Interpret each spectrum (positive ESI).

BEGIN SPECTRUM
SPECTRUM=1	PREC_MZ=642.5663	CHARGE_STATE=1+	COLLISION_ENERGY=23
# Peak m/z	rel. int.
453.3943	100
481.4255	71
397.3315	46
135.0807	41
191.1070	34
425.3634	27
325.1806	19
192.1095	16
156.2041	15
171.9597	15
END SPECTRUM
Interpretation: Best ion formula, uncertain: C38H76NO6+. Observed at 719 s.
Fragment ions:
135.0807 = C9H11O+
191.1070 = C12H15O2+
397.3315 = C24H45O4+
425.3634 = C26H49O4+
453.3943 = C28H53O4+
481.4255 = C30H57O4+

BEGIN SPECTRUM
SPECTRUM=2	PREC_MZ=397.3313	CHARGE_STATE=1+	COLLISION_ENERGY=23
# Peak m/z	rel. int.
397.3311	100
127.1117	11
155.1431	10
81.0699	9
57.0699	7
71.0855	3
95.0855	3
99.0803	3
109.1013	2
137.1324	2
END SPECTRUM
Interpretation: The ion is C24H45O4+. May be an in-source fragment. Observed at 730 s.
Fragment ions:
57.0699 = C4H9+
71.0855 = C5H11+
81.0699 = C6H9+
95.0855 = C7H11+
99.0803 = C6H11O+
109.1013 = C8H13+
127.1117 = C8H15O+
137.1324 = C10H17+
155.1431 = C10H19O+
397.3311 = precursor

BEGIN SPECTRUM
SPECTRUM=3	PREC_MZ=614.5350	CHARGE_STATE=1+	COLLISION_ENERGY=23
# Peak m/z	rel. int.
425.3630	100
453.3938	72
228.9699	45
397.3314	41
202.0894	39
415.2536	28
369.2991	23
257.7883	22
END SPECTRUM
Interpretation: Best ion formula, uncertain: C36H72NO6+. Observed at 728 s.
Fragment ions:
369.2991 = C22H41O4+
397.3314 = C24H45O4+
425.3630 = C26H49O4+
453.3938 = C28H53O4+

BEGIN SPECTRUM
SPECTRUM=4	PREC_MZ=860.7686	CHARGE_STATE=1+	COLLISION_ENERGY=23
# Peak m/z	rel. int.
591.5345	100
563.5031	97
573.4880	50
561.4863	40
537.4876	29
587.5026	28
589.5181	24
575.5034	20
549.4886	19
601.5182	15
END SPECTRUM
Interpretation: Level 3: TG 51:3 | C54H98O6 | [M+NH4]+. Observed at 719 s.
Fragment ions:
537.4876 = C34H65O4+
549.4886 = C35H65O4+
561.4863 = C36H65O4+
563.5031 = C36H67O4+
573.4880 = C37H65O4+
575.5034 = C37H67O4+
587.5026 = C38H67O4+
589.5181 = C38H69O4+
591.5345 = C38H71O4+
601.5182 = C39H69O4+

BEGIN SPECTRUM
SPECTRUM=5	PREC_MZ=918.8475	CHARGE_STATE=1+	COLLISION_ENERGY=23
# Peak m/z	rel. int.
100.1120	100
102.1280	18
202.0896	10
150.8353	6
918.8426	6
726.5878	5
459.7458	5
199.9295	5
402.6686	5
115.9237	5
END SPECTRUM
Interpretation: The ion is C58H112NO6+. Observed at 721 s.

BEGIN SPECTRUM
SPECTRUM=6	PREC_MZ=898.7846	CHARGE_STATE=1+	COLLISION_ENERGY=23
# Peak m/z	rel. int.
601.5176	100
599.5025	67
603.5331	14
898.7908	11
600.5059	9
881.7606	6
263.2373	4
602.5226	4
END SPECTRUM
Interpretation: triacylglycerol; TG 54:5; C57H100O6; [M+NH4]+. Observed at 731 s.
Fragment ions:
263.2373 = C18H31O+
599.5025 = C39H67O4+
601.5176 = C39H69O4+
603.5331 = C39H71O4+
881.7606 = C57H101O6+ loss of NH3
898.7908 = precursor

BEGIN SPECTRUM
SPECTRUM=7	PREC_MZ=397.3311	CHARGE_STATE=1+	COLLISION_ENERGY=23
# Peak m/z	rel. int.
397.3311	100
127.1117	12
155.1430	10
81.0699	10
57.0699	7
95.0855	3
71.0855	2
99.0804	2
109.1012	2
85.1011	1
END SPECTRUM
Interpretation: The ion is C24H45O4+. Likely class: Fatty Acyls. May be an in-source fragment. Observed at 708 s.
Fragment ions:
57.0699 = C4H9+
71.0855 = C5H11+
81.0699 = C6H9+
85.1011 = C6H13+
95.0855 = C7H11+
99.0804 = C6H11O+
109.1012 = C8H13+
127.1117 = C8H15O+
155.1430 = C10H19O+
397.3311 = precursor

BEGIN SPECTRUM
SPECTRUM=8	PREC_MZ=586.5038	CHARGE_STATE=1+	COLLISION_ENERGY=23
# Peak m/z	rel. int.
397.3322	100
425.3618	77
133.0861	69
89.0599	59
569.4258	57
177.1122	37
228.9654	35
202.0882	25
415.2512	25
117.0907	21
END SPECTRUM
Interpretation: Best ion formula, uncertain: C34H68NO6+. Observed at 727 s.
Fragment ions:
117.0907 = C6H13O2+
397.3322 = C24H45O4+
425.3618 = C26H49O4+

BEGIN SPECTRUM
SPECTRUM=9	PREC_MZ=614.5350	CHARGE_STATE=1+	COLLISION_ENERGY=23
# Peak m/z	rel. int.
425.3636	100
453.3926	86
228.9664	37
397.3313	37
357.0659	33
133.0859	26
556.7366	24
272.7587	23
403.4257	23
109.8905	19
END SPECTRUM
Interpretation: Best ion formula, uncertain: C36H72NO6+. Observed at 706 s.
Fragment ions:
397.3313 = C24H45O4+
425.3636 = C26H49O4+
453.3926 = C28H53O4+

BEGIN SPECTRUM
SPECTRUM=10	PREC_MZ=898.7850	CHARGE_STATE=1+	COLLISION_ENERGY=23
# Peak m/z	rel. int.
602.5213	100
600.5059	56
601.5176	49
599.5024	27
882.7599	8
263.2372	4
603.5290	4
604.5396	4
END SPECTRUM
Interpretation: Level 3: TG 54:5 | C57H100O6 | [M+NH4]+. Observed at 702 s.
Fragment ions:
263.2372 = C18H31O+
599.5024 = C39H67O4+
601.5176 = C39H69O4+

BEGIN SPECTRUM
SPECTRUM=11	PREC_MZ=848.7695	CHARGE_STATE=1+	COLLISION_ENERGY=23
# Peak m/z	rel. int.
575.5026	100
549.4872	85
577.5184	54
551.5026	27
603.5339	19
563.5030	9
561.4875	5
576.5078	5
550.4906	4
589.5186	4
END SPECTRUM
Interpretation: [M+NH4]+ of TG 50:2, C53H98O6 (rule-based lipid annotation). Observed at 709 s.
Fragment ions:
549.4872 = C35H65O4+
551.5026 = C35H67O4+
561.4875 = C36H65O4+
563.5030 = C36H67O4+
575.5026 = C37H67O4+
577.5184 = C37H69O4+
589.5186 = C38H69O4+
603.5339 = C39H71O4+

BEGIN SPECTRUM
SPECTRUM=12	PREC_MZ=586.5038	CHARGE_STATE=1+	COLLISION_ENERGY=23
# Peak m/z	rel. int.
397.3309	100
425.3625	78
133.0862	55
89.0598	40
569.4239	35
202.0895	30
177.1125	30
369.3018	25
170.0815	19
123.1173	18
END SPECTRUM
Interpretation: Best ion formula, uncertain: C34H68NO6+. Observed at 738 s.
Fragment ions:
123.1173 = C9H15+
170.0815 = C8H12NO3+
397.3309 = C24H45O4+
425.3625 = C26H49O4+

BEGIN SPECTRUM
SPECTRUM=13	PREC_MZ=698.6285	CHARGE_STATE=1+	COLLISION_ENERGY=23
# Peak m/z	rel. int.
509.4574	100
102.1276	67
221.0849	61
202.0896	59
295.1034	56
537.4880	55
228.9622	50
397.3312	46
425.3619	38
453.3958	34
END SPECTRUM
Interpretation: The ion is C42H84NO6+. Likely class: Glycerolipids. Observed at 705 s.
Fragment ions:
397.3312 = C24H45O4+
425.3619 = C26H49O4+
509.4574 = C32H61O4+
537.4880 = C34H65O4+

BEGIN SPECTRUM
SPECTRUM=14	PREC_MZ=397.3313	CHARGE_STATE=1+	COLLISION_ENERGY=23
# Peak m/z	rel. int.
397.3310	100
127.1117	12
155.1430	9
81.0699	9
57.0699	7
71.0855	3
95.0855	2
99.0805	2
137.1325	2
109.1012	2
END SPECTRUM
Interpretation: The ion is C24H45O4+. Likely class: Fatty Acyls. May be an in-source fragment. Observed at 719 s.
Fragment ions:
57.0699 = C4H9+
71.0855 = C5H11+
81.0699 = C6H9+
95.0855 = C7H11+
99.0805 = C6H11O+
109.1012 = C8H13+
127.1117 = C8H15O+
137.1325 = C10H17+
155.1430 = C10H19O+
397.3310 = precursor

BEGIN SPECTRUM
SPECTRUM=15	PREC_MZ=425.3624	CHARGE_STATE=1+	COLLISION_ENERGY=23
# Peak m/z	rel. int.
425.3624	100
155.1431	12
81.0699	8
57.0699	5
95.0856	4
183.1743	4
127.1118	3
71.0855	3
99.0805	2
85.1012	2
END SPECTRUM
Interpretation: The ion is C26H49O4+. May be an in-source fragment. Observed at 730 s.
Fragment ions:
57.0699 = C4H9+
71.0855 = C5H11+
81.0699 = C6H9+
85.1012 = C6H13+
95.0856 = C7H11+
99.0805 = C6H11O+
127.1118 = C8H15O+
155.1431 = C10H19O+
183.1743 = C12H23O+
425.3624 = precursor

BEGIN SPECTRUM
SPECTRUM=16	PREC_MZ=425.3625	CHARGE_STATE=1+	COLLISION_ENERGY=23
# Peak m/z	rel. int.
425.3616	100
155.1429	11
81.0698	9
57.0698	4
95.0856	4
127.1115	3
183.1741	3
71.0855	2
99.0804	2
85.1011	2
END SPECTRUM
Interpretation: The ion is C26H49O4+. Observed at 711 s.
Fragment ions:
57.0698 = C4H9+
71.0855 = C5H11+
81.0698 = C6H9+
85.1011 = C6H13+
95.0856 = C7H11+
99.0804 = C6H11O+
127.1115 = C8H15O+
155.1429 = C10H19O+
183.1741 = C12H23O+
425.3616 = precursor

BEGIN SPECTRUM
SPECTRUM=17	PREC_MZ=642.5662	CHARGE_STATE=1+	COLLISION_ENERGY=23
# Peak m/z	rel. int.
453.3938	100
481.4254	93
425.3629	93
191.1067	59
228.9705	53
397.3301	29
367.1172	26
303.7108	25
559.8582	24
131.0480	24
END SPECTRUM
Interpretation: Best ion formula, uncertain: C38H76NO6+. Observed at 740 s.
Fragment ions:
191.1067 = C12H15O2+
397.3301 = C24H45O4+
425.3629 = C26H49O4+
453.3938 = C28H53O4+
481.4254 = C30H57O4+

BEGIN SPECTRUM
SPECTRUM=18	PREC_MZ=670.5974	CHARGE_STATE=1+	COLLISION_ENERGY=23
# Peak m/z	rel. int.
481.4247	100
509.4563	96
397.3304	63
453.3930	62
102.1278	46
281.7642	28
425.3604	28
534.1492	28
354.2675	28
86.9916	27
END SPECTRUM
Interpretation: The ion is C40H80NO6+. Observed at 707 s.
Fragment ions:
397.3304 = C24H45O4+
453.3930 = C28H53O4+
481.4247 = C30H57O4+
509.4563 = C32H61O4+

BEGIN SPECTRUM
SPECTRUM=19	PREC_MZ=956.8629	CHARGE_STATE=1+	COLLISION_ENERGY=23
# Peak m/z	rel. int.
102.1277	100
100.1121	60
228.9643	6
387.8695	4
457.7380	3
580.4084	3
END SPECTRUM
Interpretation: The ion is C61H114NO6+. Likely class: Glycerolipids. Observed at 720 s.

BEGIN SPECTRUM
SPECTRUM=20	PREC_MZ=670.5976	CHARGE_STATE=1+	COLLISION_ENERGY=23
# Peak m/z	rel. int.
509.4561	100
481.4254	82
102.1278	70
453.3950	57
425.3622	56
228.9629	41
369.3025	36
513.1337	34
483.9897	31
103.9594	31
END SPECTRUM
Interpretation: The ion is C40H80NO6+. Likely class: Glycerolipids. Observed at 729 s.
Fragment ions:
425.3622 = C26H49O4+
453.3950 = C28H53O4+
481.4254 = C30H57O4+
509.4561 = C32H61O4+

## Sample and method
Source: Homo sapiens
MS platform: Thermo Orbitrap Exploris 240
Study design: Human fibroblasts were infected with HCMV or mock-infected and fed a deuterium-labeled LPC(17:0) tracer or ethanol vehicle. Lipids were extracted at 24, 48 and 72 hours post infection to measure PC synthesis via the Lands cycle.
Strain: HFF-hTERT fibroblasts
Material: cultured fibroblast cells
Treatment: HCMV infection (TB40/E-GFP)
Time: 24 hours post infection
Run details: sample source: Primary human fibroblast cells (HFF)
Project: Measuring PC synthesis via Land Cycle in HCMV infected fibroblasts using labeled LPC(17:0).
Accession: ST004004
